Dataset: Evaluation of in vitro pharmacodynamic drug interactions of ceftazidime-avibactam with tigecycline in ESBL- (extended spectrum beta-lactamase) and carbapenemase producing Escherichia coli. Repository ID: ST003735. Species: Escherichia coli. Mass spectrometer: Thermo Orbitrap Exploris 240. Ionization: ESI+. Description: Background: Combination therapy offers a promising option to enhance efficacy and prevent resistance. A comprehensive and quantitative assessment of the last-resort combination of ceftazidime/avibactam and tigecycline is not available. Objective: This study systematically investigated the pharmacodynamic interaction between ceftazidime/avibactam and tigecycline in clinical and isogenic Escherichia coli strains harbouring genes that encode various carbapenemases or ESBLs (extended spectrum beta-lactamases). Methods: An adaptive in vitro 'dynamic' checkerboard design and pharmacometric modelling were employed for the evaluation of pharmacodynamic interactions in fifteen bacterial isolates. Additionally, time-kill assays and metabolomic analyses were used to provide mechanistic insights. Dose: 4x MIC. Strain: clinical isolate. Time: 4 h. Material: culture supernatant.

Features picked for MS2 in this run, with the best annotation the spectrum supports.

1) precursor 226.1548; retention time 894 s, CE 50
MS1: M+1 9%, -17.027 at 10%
54.0638	15
70.0653	68 <C4H8N+>
84.0809	28 <C5H10N+>
91.8605	15
96.9908	14
125.0708	52 <C6H9N2O+>
154.0737	20 <C7H10N2O2+•>
209.1285	100 <C11H17N2O2+ (loss of NH3)>
Result: C11H20N3O2+; most likely C11H19N3O2 as [M+H]+. No structure assigned. Class: Carboxylic acids and derivatives. Estimated probability 0.81.
Candidates for C11H19N3O2 [M+H]+, with the chance of each: NCCCCC1NC(=O)C2CCCN2C1=O (0.30) | something else (0.70)

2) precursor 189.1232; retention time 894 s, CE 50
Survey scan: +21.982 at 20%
44.0495	54 <C2H6N+>
72.0807	84 <C4H10N+>
86.0964	100 <C5H12N+>
86.9128	15
93.1280	15
119.1209	16
151.9220	14
Result: Composition C8H17N2O3+; not identified further. Class: Carboxylic acids and derivatives. May be an in-source fragment. Estimated probability 1.00.

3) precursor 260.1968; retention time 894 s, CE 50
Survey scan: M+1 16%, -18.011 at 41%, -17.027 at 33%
84.0806	100 <C5H10N+>
86.0966	13 <C5H12N+>
129.1016	7 <C6H13N2O+>
130.0861	9 <C6H12NO2+>
147.1121	8 <C6H15N2O2+>
Result: H-Lys-Leu-OH, C12H25N3O3, [M+H]+, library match (level 2). SMILES CC(C)CC(NC(=O)C(N)CCCCN)C(=O)O The spectrum does not separate it from Lysyl-Isoleucine (CCC(C)C(NC(=O)C(N)CCCCN)C(=O)O). Belongs to Organic acids and derivatives > Carboxylic acids and derivatives.
